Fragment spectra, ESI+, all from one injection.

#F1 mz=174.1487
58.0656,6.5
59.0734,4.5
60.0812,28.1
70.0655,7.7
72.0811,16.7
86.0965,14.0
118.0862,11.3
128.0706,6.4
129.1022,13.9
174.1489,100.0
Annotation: Ion formula C9H20NO2+; adduct and structure open. (p = 1.00). RT 0.4 min.
Peak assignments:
m/z 58.0656 C3H8N+
m/z 60.0812 C3H10N+
m/z 70.0655 C4H8N+
m/z 72.0811 C4H10N+
m/z 86.0965 C5H12N+ loss of C4H8O2
m/z 118.0862 C5H12NO2+ loss of C4H8
m/z 174.1489 C9H20NO2+ (precursor)

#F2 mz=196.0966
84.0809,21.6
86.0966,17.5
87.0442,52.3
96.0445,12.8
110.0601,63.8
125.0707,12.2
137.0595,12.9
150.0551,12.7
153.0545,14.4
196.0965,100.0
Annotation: Ion formula C10H14NO3+; adduct and structure open. (p = 1.00). RT 0.4 min.
Peak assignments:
m/z 84.0809 C5H10N+
m/z 87.0442 C4H7O2+
m/z 96.0445 C5H6NO+
m/z 110.0601 C6H8NO+ loss of C4H6O2
m/z 137.0595 C8H9O2+ loss of C2H5NO
m/z 150.0551 C8H8NO2+ loss of C2H6O
m/z 153.0545 C8H9O3+ loss of C2H5N
m/z 196.0965 C10H14NO3+ (precursor)

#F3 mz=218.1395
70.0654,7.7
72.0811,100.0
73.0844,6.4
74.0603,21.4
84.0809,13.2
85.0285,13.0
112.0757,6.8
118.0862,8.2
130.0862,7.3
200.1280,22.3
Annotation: Ion formula C10H20NO4+; adduct and structure open. Likely class: Carboxylic acids and derivatives. (p = 1.00). RT 0.4 min.
Peak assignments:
m/z 70.0654 C4H8N+
m/z 72.0811 C4H10N+
m/z 74.0603 C3H8NO+
m/z 84.0809 C5H10N+
m/z 85.0285 C4H5O2+
m/z 112.0757 C6H10NO+
m/z 118.0862 C5H12NO2+
m/z 130.0862 C6H12NO2+ loss of C4H8O2
m/z 200.1280 C10H18NO3+ loss of H2O

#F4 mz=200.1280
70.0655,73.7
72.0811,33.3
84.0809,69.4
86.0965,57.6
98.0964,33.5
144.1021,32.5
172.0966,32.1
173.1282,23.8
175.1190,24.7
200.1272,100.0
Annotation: Ion formula C10H18NO3+; adduct and structure open. (p = 0.99). RT 0.5 min.
Peak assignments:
m/z 70.0655 C4H8N+
m/z 72.0811 C4H10N+
m/z 84.0809 C5H10N+
m/z 86.0965 C5H12N+
m/z 98.0964 C6H12N+
m/z 144.1021 C7H14NO2+ loss of C3H4O
m/z 172.0966 C8H14NO3+ loss of C2H4
m/z 200.1272 C10H18NO3+ (precursor)

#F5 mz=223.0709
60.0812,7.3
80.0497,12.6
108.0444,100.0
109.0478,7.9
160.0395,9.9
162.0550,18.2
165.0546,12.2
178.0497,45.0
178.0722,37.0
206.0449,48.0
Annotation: Ion formula C10H11N2O4+; adduct and structure open. (p = 0.95). RT 0.5 min.
Peak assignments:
m/z 80.0497 C5H6N+
m/z 108.0444 C6H6NO+
m/z 160.0395 C9H6NO2+ loss of CH5NO2
m/z 162.0550 C9H8NO2+ loss of CH3NO2
m/z 165.0546 C9H9O3+ loss of CH2N2O
m/z 178.0497 C9H8NO3+ loss of CH3NO
m/z 206.0449 C10H8NO4+ loss of NH3

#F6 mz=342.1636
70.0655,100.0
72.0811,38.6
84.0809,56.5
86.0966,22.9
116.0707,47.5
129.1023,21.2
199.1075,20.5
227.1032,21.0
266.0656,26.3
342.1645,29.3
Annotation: Ion C15H24N3O6+, likely [M+H]+ of C15H23N3O6; structure open. (p = 0.97). RT 0.5 min.
Peak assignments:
m/z 70.0655 C4H8N+
m/z 72.0811 C4H10N+
m/z 84.0809 C5H10N+
m/z 86.0966 C5H12N+
m/z 116.0707 C5H10NO2+
m/z 129.1023 C6H13N2O+
m/z 199.1075 C9H15N2O3+
m/z 227.1032 C10H15N2O4+
m/z 342.1645 C15H24N3O6+ (precursor)
Chance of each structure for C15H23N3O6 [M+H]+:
Glu-Pro-Pro, NC(CCC(=O)O)C(=O)N1CCCC1C(=O)N1CCCC1C(=O)O 0.10
other 0.90

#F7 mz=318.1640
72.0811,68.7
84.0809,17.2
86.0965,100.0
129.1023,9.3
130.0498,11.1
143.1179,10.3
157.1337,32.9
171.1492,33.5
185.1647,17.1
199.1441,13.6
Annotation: Ion C13H24N3O6+, likely [M+H]+ of C13H23N3O6; structure open. (p = 0.97). RT 0.5 min.
Peak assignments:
m/z 72.0811 C4H10N+
m/z 84.0809 C5H10N+
m/z 86.0965 C5H12N+
m/z 129.1023 C6H13N2O+
m/z 130.0498 C5H8NO3+
m/z 143.1179 C7H15N2O+
m/z 157.1337 C8H17N2O+
m/z 171.1492 C9H19N2O+
m/z 185.1647 C10H21N2O+
m/z 199.1441 C10H19N2O2+

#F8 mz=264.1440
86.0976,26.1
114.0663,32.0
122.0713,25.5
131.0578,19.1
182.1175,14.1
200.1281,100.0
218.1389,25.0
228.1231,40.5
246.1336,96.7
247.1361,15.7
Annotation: Ion C11H22NO6+, likely [M+H]+ of C11H21NO6; structure open. Likely class: Carboxylic acids and derivatives. (p = 0.98). RT 0.5 min.
Peak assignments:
m/z 182.1175 C10H16NO2+ loss of CH6O4
m/z 200.1281 C10H18NO3+ loss of CH2O2 + H2O
m/z 218.1389 C10H20NO4+ loss of CH2O2
m/z 228.1231 C11H18NO4+ loss of 2 H2O
m/z 246.1336 C11H20NO5+ loss of H2O
Chance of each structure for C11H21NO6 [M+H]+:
CC(C)CC(NCC(=O)C(O)C(O)CO)C(=O)O 0.19
CC(C)CC(NCC1(O)OCC(O)C1O)C(=O)O (in silico) 0.06
other 0.75

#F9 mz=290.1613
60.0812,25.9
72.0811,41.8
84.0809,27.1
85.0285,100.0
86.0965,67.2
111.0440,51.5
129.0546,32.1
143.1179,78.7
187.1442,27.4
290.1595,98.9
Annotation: Lipid: CAR 6:1;O2 (C13H23NO6, [M+H]+). The places of the oxygens and of any double bond are not determined. RT 0.5 min.
Peak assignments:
m/z 60.0812 C3H10N+
m/z 72.0811 C4H10N+
m/z 84.0809 C5H10N+
m/z 85.0285 C4H5O2+
m/z 86.0965 C5H12N+
m/z 111.0440 C6H7O2+
m/z 129.0546 C6H9O3+
m/z 290.1595 C13H24NO6+ (precursor)

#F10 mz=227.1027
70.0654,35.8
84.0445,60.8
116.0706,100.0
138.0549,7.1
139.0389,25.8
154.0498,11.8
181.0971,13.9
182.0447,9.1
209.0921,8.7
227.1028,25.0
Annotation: Ion formula C10H15N2O4+; adduct and structure open. Likely class: Carboxylic acids and derivatives. (p = 1.00). RT 0.5 min.
Peak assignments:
m/z 70.0654 C4H8N+
m/z 84.0445 C4H6NO+
m/z 116.0706 C5H10NO2+
m/z 138.0549 C7H8NO2+ loss of C3H7NO2
m/z 139.0389 C7H7O3+ loss of C3H8N2O
m/z 154.0498 C7H8NO3+ loss of C3H7NO
m/z 181.0971 C9H13N2O2+ loss of CH2O2
m/z 182.0447 C8H8NO4+ loss of C2H7N
m/z 209.0921 C10H13N2O3+ loss of H2O
m/z 227.1028 C10H15N2O4+ (precursor)

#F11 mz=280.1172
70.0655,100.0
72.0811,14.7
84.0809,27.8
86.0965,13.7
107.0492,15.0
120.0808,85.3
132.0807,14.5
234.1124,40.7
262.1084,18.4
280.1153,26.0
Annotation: Ion formula C14H18NO5+; adduct and structure open. Likely class: Carboxylic acids and derivatives. (p = 0.99). RT 0.5 min.
Peak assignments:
m/z 70.0655 C4H8N+
m/z 72.0811 C4H10N+
m/z 84.0809 C5H10N+
m/z 86.0965 C5H12N+
m/z 107.0492 C7H7O+
m/z 120.0808 C8H10N+
m/z 132.0807 C9H10N+
m/z 234.1124 C13H16NO3+ loss of CH2O2
m/z 262.1084 C14H16NO4+ loss of H2O
m/z 280.1153 C14H18NO5+ (precursor)

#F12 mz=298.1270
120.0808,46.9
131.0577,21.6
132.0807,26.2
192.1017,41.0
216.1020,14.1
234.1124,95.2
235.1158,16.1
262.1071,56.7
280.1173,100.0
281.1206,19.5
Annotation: Ion C14H20NO6+, likely [M+H]+ of C14H19NO6; structure open. Likely class: Carboxylic acids and derivatives. (p = 0.96). RT 0.6 min.
Peak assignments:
m/z 120.0808 C8H10N+
m/z 132.0807 C9H10N+
m/z 192.1017 C11H14NO2+
m/z 216.1020 C13H14NO2+ loss of CH6O4
m/z 234.1124 C13H16NO3+ loss of CH2O2 + H2O
m/z 262.1071 C14H16NO4+ loss of 2 H2O
m/z 280.1173 C14H18NO5+ loss of H2O
Chance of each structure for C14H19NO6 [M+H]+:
O=C(O)C(Cc1ccccc1)NCC1(O)OCC(O)C1O 0.24
O=C(O)C(Cc1ccccc1)NCC(=O)C(O)C(O)CO 0.19
other 0.57

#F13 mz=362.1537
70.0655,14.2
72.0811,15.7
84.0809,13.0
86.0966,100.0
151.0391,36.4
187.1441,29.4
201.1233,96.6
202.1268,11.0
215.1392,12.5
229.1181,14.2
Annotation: Ion C14H24N3O8+, likely [M+H]+ of C14H23N3O8; structure open. (p = 0.96). RT 0.6 min.
Peak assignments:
m/z 70.0655 C4H8N+
m/z 72.0811 C4H10N+
m/z 84.0809 C5H10N+
m/z 86.0966 C5H12N+
m/z 151.0391 C8H7O3+
m/z 187.1441 C9H19N2O2+
m/z 201.1233 C9H17N2O3+
m/z 215.1392 C10H19N2O3+
m/z 229.1181 C10H17N2O4+

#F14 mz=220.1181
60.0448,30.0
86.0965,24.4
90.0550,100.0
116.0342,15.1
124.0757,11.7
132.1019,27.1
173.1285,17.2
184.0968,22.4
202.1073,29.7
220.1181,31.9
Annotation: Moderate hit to pantothenic acid, CC(C)(CO)C(O)C(=O)NCCC(=O)O; C9H17NO5 as [M+H]+. The formula is firmer than the structure. RT 0.6 min.
Peak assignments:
m/z 86.0965 C5H12N+
m/z 90.0550 C3H8NO2+
m/z 116.0342 C4H6NO3+
m/z 124.0757 C7H10NO+ loss of C2H8O4
m/z 184.0968 C9H14NO3+ loss of 2 H2O
m/z 202.1073 C9H16NO4+ loss of H2O
m/z 220.1181 C9H18NO5+ (precursor)

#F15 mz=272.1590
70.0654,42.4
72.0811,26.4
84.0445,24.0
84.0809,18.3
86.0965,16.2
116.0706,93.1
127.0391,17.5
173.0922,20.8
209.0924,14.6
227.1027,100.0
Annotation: Ion C12H22N3O4+, likely [M+H]+ of C12H21N3O4; structure open. (p = 0.98). RT 0.6 min.
Peak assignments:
m/z 70.0654 C4H8N+
m/z 72.0811 C4H10N+
m/z 84.0445 C4H6NO+
m/z 84.0809 C5H10N+
m/z 86.0965 C5H12N+
m/z 116.0706 C5H10NO2+
m/z 127.0391 C6H7O3+
m/z 173.0922 C7H13N2O3+ loss of C5H9NO
m/z 209.0924 C10H13N2O3+ loss of C2H9NO
m/z 227.1027 C10H15N2O4+ loss of C2H7N

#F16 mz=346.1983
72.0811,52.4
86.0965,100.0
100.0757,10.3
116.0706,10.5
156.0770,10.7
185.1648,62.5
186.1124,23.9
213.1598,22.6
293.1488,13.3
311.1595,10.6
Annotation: Ion C15H28N3O6+, likely [M+H]+ of C15H27N3O6; structure open. Likely class: Polypeptides. (p = 0.98). RT 0.6 min.
Peak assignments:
m/z 72.0811 C4H10N+
m/z 86.0965 C5H12N+
m/z 100.0757 C5H10NO+
m/z 116.0706 C5H10NO2+
m/z 156.0770 C6H10N3O2+
m/z 185.1648 C10H21N2O+
m/z 186.1124 C9H16NO3+
m/z 213.1598 C11H21N2O2+
m/z 293.1488 C15H21N2O4+ loss of 2 H2O + NH3
m/z 311.1595 C15H23N2O5+ loss of H2O + NH3
Chance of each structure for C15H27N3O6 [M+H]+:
Val-Leu-Asp, CC(C)CC(NC(=O)C(N)C(C)C)C(=O)NC(CC(=O)O)C(=O)O 0.07
Val-Ile-Asp, CCC(C)C(NC(=O)C(N)C(C)C)C(=O)NC(CC(=O)O)C(=O)O 0.04
other 0.89

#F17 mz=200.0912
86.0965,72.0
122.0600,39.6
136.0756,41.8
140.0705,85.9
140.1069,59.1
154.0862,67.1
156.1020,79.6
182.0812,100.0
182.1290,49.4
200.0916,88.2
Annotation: Ion C9H14NO4+, likely [M+H]+ of C9H13NO4; structure open. (p = 0.70). RT 0.6 min.
Peak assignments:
m/z 86.0965 C5H12N+
m/z 122.0600 C7H8NO+ loss of C2H6O3
m/z 136.0756 C8H10NO+ loss of CH2O2 + H2O
m/z 140.0705 C7H10NO2+ loss of C2H4O2
m/z 154.0862 C8H12NO2+ loss of CH2O2
m/z 156.1020 C8H14NO2+ loss of CO2
m/z 182.0812 C9H12NO3+ loss of H2O
m/z 200.0916 C9H14NO4+ (precursor)

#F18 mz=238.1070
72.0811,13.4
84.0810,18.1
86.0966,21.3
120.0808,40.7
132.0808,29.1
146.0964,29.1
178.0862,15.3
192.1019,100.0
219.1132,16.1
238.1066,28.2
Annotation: Ion C12H16NO4+, likely [M+H]+ of C12H15NO4; structure open. Likely class: Carboxylic acids and derivatives. (p = 0.97). RT 0.6 min.
Peak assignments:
m/z 72.0811 C4H10N+
m/z 84.0810 C5H10N+
m/z 86.0966 C5H12N+
m/z 120.0808 C8H10N+
m/z 132.0808 C9H10N+
m/z 146.0964 C10H12N+ loss of C2H4O4
m/z 178.0862 C10H12NO2+ loss of C2H4O2
m/z 192.1019 C11H14NO2+ loss of CH2O2
m/z 238.1066 C12H16NO4+ (precursor)
Chance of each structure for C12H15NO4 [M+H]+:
2-[(2-methoxyacetyl)amino]-3-phenylpropanoic acid, COCC(=O)NC(Cc1ccccc1)C(=O)O 0.10
2-(2-carboxyethylamino)-3-phenylpropanoic acid, O=C(O)CCNC(Cc1ccccc1)C(=O)O (in silico) 0.05
other 0.85

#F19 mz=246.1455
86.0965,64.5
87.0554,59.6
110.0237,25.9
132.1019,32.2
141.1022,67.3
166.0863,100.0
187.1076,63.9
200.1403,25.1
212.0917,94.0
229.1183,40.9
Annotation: Ion C10H20N3O4+, likely [M+H]+ of C10H19N3O4; structure open. Likely class: Carboxylic acids and derivatives. (p = 0.97). RT 0.6 min.
Peak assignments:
m/z 86.0965 C5H12N+
m/z 87.0554 C3H7N2O+
m/z 110.0237 C5H4NO2+
m/z 132.1019 C6H14NO2+
m/z 141.1022 C7H13N2O+
m/z 166.0863 C9H12NO2+ loss of CH8N2O2
m/z 187.1076 C8H15N2O3+ loss of C2H5NO
m/z 200.1403 C9H18N3O2+ loss of CH2O2
m/z 229.1183 C10H17N2O4+ loss of NH3
Chance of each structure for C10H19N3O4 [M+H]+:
Asparaginyl-Isoleucine, CCC(C)C(NC(=O)C(N)CC(N)=O)C(=O)O 0.18
Asn-Leu, CC(C)CC(NC(=O)C(N)CC(N)=O)C(=O)O 0.04
other 0.78

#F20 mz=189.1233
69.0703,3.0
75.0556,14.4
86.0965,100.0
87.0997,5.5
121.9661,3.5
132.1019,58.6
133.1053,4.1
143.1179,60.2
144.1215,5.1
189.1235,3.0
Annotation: Ion C8H17N2O3+, likely [M+H]+ of C8H16N2O3; structure open. Likely class: Carboxylic acids and derivatives. (p = 0.97). RT 0.6 min.
Peak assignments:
m/z 75.0556 C2H7N2O+
m/z 86.0965 C5H12N+
m/z 132.1019 C6H14NO2+ loss of C2H3NO
m/z 143.1179 C7H15N2O+ loss of CH2O2
m/z 189.1235 C8H17N2O3+ (precursor)
Chance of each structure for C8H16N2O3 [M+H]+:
Gly-Ile, CCC(C)C(NC(=O)CN)C(=O)O 0.15
Gly-Leu, CC(C)CC(NC(=O)CN)C(=O)O 0.12
other 0.73

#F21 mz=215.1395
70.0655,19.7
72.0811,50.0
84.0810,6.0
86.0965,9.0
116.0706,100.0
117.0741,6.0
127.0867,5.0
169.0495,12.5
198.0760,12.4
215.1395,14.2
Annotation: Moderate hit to Valylproline, CC(C)C(N)C(=O)N1CCCC1C(=O)O; C10H18N2O3 as [M+H]+. The formula is firmer than the structure. Class: Organic acids and derivatives > Carboxylic acids and derivatives. RT 0.6 min.
Peak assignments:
m/z 70.0655 C4H8N+
m/z 72.0811 C4H10N+
m/z 84.0810 C5H10N+
m/z 86.0965 C5H12N+
m/z 116.0706 C5H10NO2+ loss of C5H9NO
m/z 215.1395 C10H19N2O3+ (precursor)

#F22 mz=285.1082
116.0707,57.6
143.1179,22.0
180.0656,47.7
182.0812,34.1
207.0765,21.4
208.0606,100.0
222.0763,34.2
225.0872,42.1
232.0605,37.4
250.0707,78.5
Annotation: Ion formula C12H17N2O6+; adduct and structure open. (p = 0.99). RT 0.6 min.
Peak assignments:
m/z 116.0707 C5H10NO2+
m/z 180.0656 C9H10NO3+
m/z 182.0812 C9H12NO3+
m/z 207.0765 C10H11N2O3+ loss of C2H6O3
m/z 208.0606 C10H10NO4+ loss of C2H7NO2
m/z 222.0763 C11H12NO4+ loss of CH5NO2
m/z 225.0872 C10H13N2O4+ loss of C2H4O2
m/z 232.0605 C12H10NO4+ loss of 2 H2O + NH3
m/z 250.0707 C12H12NO5+ loss of H2O + NH3

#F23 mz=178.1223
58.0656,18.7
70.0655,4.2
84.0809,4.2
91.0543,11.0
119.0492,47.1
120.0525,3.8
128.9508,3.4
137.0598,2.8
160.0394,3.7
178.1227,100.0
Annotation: Ion formula C11H16NO+; adduct and structure open. (p = 1.00). RT 0.6 min.
Peak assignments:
m/z 58.0656 C3H8N+
m/z 70.0655 C4H8N+
m/z 84.0809 C5H10N+ loss of C6H6O
m/z 91.0543 C7H7+ loss of C4H9NO
m/z 119.0492 C8H7O+ loss of C3H9N
m/z 178.1227 C11H16NO+ (precursor)
Chance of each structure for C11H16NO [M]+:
(2-formylphenyl)methyl-trimethylazanium, C[N+](C)(C)Cc1ccccc1C=O 0.38
(3-formylphenyl)methyl-trimethylazanium, C[N+](C)(C)Cc1cccc(C=O)c1 0.18
trimethyl(phenacyl)azanium, C[N+](C)(C)CC(=O)c1ccccc1 0.08
(4-formylphenyl)methyl-trimethylazanium, C[N+](C)(C)Cc1ccc(C=O)cc1 0.05
other 0.31

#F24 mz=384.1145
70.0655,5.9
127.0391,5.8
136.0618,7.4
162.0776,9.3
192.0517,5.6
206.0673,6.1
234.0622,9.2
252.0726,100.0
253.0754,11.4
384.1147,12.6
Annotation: Level 3: C14H17N5O8 | [M+H]+ | S-N6-succinyladenosine or isomer | O=C(O)CC(Nc1ncnc2c1ncn2C1OC(CO)C(O)C1O)C(=O)O. RT 0.7 min.
Peak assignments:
m/z 136.0618 C5H6N5+
m/z 162.0776 C7H8N5+
m/z 192.0517 C7H6N5O2+
m/z 206.0673 C8H8N5O2+
m/z 234.0622 C9H8N5O3+
m/z 252.0726 C9H10N5O4+
m/z 384.1147 C14H18N5O8+ (precursor)

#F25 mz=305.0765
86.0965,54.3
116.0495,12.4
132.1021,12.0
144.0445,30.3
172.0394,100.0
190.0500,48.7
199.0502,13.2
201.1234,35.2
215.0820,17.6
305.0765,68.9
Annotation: Ion C14H13N2O6+, likely [M+H]+ of C14H12N2O6; structure open. Likely class: Carboxylic acids and derivatives. (p = 0.99). RT 0.7 min.
Peak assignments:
m/z 116.0495 C8H6N+
m/z 144.0445 C9H6NO+
m/z 172.0394 C10H6NO2+
m/z 190.0500 C10H8NO3+
m/z 199.0502 C11H7N2O2+
m/z 215.0820 C12H11N2O2+ loss of C2H2O4
m/z 305.0765 C14H13N2O6+ (precursor)

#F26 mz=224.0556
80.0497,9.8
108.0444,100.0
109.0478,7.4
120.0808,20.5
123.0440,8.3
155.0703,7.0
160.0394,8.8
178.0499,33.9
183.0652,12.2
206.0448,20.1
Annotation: Ion C10H10NO5+, likely [M+H]+ of C10H9NO5; structure open. (p = 0.74). RT 0.7 min.
Peak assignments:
m/z 80.0497 C5H6N+
m/z 108.0444 C6H6NO+
m/z 123.0440 C7H7O2+
m/z 160.0394 C9H6NO2+ loss of CH2O2 + H2O
m/z 178.0499 C9H8NO3+ loss of CH2O2
m/z 206.0448 C10H8NO4+ loss of H2O
Chance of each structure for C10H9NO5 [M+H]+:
O=Cc1ccc2n1C(CC(=O)O)C(=O)OC2 (in silico) 0.09
O=C1C=CC(=NC(CC(=O)O)C(=O)O)C=C1 (in silico) 0.04
other 0.87

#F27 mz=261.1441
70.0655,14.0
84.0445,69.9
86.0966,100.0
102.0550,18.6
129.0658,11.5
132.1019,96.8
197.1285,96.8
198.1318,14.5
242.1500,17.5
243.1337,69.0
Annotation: Ion C11H21N2O5+, likely [M+H]+ of C11H20N2O5; structure open. Likely class: Carboxylic acids and derivatives. (p = 0.97). RT 0.7 min.
Peak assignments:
m/z 70.0655 C4H8N+
m/z 84.0445 C4H6NO+
m/z 86.0966 C5H12N+
m/z 102.0550 C4H8NO2+
m/z 129.0658 C5H9N2O2+
m/z 132.1019 C6H14NO2+
m/z 197.1285 C10H17N2O2+ loss of CH2O2 + H2O
m/z 243.1337 C11H19N2O4+ loss of H2O
Chance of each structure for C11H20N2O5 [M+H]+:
glutamylisoleucine, CCC(C)C(NC(=O)C(N)CCC(=O)O)C(=O)O 0.43
Glu-Leu, CC(C)CC(NC(=O)C(N)CCC(=O)O)C(=O)O 0.03
gamma-Glu-Ile, CCC(C)C(NC(=O)CCC(N)C(=O)O)C(=O)O 0.03
other 0.51

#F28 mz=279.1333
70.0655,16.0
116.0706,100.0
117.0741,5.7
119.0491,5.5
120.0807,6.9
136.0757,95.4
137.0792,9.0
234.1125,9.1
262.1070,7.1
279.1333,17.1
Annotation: tyrosyl-proline, C14H18N2O4, [M+H]+, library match (level 2). SMILES NC(Cc1ccc(O)cc1)C(=O)N1CCCC1C(=O)O. RT 0.7 min.
Peak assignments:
m/z 70.0655 C4H8N+ pyrrolinium (proline/pyrrolidine immonium)
m/z 116.0706 C5H10NO2+ (*N1CCCC1C(=O)O)
m/z 119.0491 C8H7O+
m/z 120.0807 C8H10N+ phenylalanine immonium
m/z 136.0757 C8H10NO+ tyrosine immonium
m/z 234.1125 C13H16NO3+ loss of CH3NO
m/z 262.1070 C14H16NO4+ loss of NH3
m/z 279.1333 C14H19N2O4+ (precursor)

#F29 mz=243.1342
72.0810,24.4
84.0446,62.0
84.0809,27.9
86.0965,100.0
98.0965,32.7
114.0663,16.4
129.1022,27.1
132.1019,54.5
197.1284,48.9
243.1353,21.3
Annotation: Ion formula C11H19N2O4+; adduct and structure open. Likely class: Carboxylic acids and derivatives. (p = 1.00). RT 0.7 min.
Peak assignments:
m/z 72.0810 C4H10N+
m/z 84.0446 C4H6NO+
m/z 84.0809 C5H10N+
m/z 86.0965 C5H12N+
m/z 98.0965 C6H12N+
m/z 129.1022 C6H13N2O+
m/z 132.1019 C6H14NO2+
m/z 197.1284 C10H17N2O2+ loss of CH2O2
m/z 243.1353 C11H19N2O4+ (precursor)

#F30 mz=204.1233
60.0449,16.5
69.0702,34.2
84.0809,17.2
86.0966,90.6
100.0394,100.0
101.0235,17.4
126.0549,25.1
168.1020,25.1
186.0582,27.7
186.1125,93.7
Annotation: Ion formula C9H18NO4+; adduct and structure open. (p = 1.00). RT 0.7 min.
Peak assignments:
m/z 60.0449 C2H6NO+
m/z 69.0702 C5H9+
m/z 84.0809 C5H10N+
m/z 86.0966 C5H12N+
m/z 100.0394 C4H6NO2+
m/z 101.0235 C4H5O3+
m/z 126.0549 C6H8NO2+ loss of C3H10O2
m/z 168.1020 C9H14NO2+ loss of 2 H2O
m/z 186.1125 C9H16NO3+ loss of H2O

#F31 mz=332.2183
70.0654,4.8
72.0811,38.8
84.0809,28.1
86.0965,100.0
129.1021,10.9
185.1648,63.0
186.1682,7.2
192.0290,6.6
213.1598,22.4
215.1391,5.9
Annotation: Ion C15H30N3O5+, likely [M+H]+ of C15H29N3O5; structure open. (p = 0.97). RT 0.8 min.
Peak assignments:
m/z 70.0654 C4H8N+
m/z 72.0811 C4H10N+
m/z 84.0809 C5H10N+
m/z 86.0965 C5H12N+
m/z 129.1021 C6H13N2O+
m/z 185.1648 C10H21N2O+
m/z 213.1598 C11H21N2O2+
m/z 215.1391 C10H19N2O3+
Chance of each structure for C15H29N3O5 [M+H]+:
Leu-Val-Thr, CC(C)CC(N)C(=O)NC(C(=O)NC(C(=O)O)C(C)O)C(C)C 0.09
Ile-Val-Thr, CCC(C)C(N)C(=O)NC(C(=O)NC(C(=O)O)C(C)O)C(C)C 0.03
other 0.88

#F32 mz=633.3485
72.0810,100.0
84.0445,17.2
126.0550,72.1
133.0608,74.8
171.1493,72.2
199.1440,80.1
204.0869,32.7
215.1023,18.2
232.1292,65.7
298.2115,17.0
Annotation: Ion C27H49N6O11+, likely [M+H]+ of C27H48N6O11; structure open. Likely class: Saccharolipids. (p = 0.99). RT 0.8 min.
Peak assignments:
m/z 72.0810 C4H10N+
m/z 84.0445 C4H6NO+
m/z 126.0550 C6H8NO2+
m/z 133.0608 C4H9N2O3+
m/z 171.1493 C9H19N2O+
m/z 199.1440 C10H19N2O2+
m/z 204.0869 C8H14NO5+
m/z 215.1023 C9H15N2O4+
m/z 232.1292 C9H18N3O4+
Chance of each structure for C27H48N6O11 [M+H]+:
CC(=O)NC1C(NC(=O)CC(NC(=O)C(NC(=O)C(NC(=O)C(N)C(C)C)C(C)C)C(C)C)C(=O)O)OC(CO)C(O)C1O (in silico) 0.19
other 0.81

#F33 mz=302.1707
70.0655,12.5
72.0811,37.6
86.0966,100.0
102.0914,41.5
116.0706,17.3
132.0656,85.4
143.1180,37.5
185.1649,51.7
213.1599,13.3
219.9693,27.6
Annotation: Ion C13H24N3O5+, likely [M+H]+ of C13H23N3O5; structure open. Likely class: Carboxylic acids and derivatives. (p = 0.95). RT 0.8 min.
Peak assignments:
m/z 70.0655 C4H8N+
m/z 72.0811 C4H10N+
m/z 86.0966 C5H12N+
m/z 102.0914 C5H12NO+
m/z 116.0706 C5H10NO2+
m/z 132.0656 C5H10NO3+
m/z 143.1180 C7H15N2O+
m/z 185.1649 C10H21N2O+
m/z 213.1599 C11H21N2O2+ loss of C2H3NO3
Chance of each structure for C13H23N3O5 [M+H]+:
CCC(C)C(NC(=O)CN)C(=O)N1CC(O)CC1C(=O)O (in silico) 0.15
CC(C)CC(NC(=O)CN)C(=O)N1CC(O)CC1C(=O)O 0.13
other 0.72

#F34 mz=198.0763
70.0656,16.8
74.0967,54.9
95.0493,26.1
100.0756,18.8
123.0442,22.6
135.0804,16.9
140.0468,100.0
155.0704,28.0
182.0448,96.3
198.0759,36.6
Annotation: Ion formula C9H12NO4+; adduct and structure open. (p = 1.00). RT 0.8 min.
Peak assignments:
m/z 70.0656 C4H8N+
m/z 95.0493 C6H7O+
m/z 100.0756 C5H10NO+ loss of C4H2O3
m/z 123.0442 C7H7O2+ loss of C2H5NO2
m/z 140.0468 C7H8O3+•
m/z 155.0704 C8H11O3+ loss of HNCO
m/z 182.0448 C8H8NO4+ loss of CH4
m/z 198.0759 C9H12NO4+ (precursor)

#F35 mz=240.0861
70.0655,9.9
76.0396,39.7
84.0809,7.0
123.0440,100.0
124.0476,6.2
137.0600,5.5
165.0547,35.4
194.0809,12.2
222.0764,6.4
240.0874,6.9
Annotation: Ion C11H14NO5+, likely [M+H]+ of C11H13NO5; structure open. Likely class: Carboxylic acids and derivatives. (p = 0.99). RT 0.8 min.
Peak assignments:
m/z 70.0655 C4H8N+
m/z 76.0396 C2H6NO2+
m/z 84.0809 C5H10N+
m/z 123.0440 C7H7O2+
m/z 137.0600 C8H9O2+
m/z 165.0547 C9H9O3+ loss of C2H5NO2
m/z 194.0809 C10H12NO3+ loss of CH2O2
m/z 222.0764 C11H12NO4+ loss of H2O
m/z 240.0874 C11H14NO5+ (precursor)
Chance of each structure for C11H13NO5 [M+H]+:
2-[3-(3,4-dihydroxyphenyl)propanoylamino]acetic acid, O=C(O)CNC(=O)CCc1ccc(O)c(O)c1 (in silico) 0.20
other 0.80

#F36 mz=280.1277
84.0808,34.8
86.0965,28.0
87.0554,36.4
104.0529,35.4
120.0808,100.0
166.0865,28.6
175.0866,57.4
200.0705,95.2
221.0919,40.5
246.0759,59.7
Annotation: C13H17N3O4, [M+H]+: asparaginyl-phenylalanine or an isomer (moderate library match). c1ccccc1CC(NC(=O)C(N)CC(N)=O)C(=O)O. Compound class: Carboxylic acids and derivatives. RT 0.8 min.
Peak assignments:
m/z 84.0808 C5H10N+
m/z 86.0965 C5H12N+
m/z 87.0554 C3H7N2O+
m/z 120.0808 C8H10N+
m/z 166.0865 C9H12NO2+
m/z 175.0866 C10H11N2O+
m/z 200.0705 C12H10NO2+ loss of CH8N2O2
m/z 221.0919 C11H13N2O3+ loss of C2H5NO

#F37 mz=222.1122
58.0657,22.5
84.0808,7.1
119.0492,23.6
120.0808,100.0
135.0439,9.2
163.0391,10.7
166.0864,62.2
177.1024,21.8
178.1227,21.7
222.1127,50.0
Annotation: Level 2: C12H15NO3 | [M+H]+ | c1cccc(CC(NC(=O)CC)C(=O)O)c1. RT 0.9 min.
Peak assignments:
m/z 58.0657 C3H8N+
m/z 84.0808 C5H10N+
m/z 119.0492 C8H7O+
m/z 120.0808 C8H10N+ phenylalanine immonium
m/z 135.0439 C8H7O2+ loss of C4H9NO
m/z 163.0391 C9H7O3+ loss of C3H9N
m/z 166.0864 C9H12NO2+ (*NC(Cc1ccccc1)C(=O)O)
m/z 178.1227 C11H16NO+ loss of CO2
m/z 222.1127 C12H16NO3+ (precursor)

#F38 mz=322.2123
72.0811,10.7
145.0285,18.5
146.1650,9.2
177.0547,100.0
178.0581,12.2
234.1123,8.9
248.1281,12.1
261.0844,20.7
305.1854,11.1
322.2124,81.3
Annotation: Ion C17H28N3O3+, likely [M+H]+ of C17H27N3O3; structure open. (p = 0.96). RT 0.9 min.
Peak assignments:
m/z 72.0811 C4H10N+
m/z 145.0285 C9H5O2+
m/z 146.1650 C7H20N3+
m/z 177.0547 C10H9O3+
m/z 234.1123 C13H16NO3+ loss of C4H12N2
m/z 248.1281 C14H18NO3+ loss of C3H10N2
m/z 305.1854 C17H25N2O3+ loss of NH3
m/z 322.2124 C17H28N3O3+ (precursor)
Chance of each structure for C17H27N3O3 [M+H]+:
COc1cc(C=CC(=O)NCCCCNCCCN)ccc1O 0.30
COc1cc(C=CC(=O)NCCCNCCCCN)ccc1O (in silico) 0.07
other 0.63

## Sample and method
Source: Mus musculus
Instrument: Q Exactive
Preparation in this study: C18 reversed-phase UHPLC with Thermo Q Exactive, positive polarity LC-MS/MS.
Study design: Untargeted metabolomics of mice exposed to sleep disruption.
Treatment: sleep disruption (group not specified)
Method: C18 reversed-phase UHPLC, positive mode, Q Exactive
Strain: C57BL/6N
Dataset: ONR MouseStudy
